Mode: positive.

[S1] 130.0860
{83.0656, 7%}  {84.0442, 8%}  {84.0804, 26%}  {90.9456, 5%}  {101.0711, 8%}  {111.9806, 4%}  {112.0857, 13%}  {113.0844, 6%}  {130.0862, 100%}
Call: Likely formula C6H11NO2 ([M+H]+, ion C6H12NO2+). Estimated probability 0.90. tR 0.3 min.
Structure candidates for C6H11NO2 [M+H]+, most likely first: Pipecolic acid, O=C(O)C1CCCCN1 (17%); cycloleucine, NC1(C(=O)O)CCCC1 (5%); N-Methyl-L-proline, CN1CCCC1C(=O)O (5%); other (73%)

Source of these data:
Species: Citrus sinensis
Acquired on: maXis 4G
Study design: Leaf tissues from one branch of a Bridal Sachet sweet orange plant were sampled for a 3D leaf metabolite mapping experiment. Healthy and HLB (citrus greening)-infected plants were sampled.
Material: leaf
Extract: ethanol (100%)
Data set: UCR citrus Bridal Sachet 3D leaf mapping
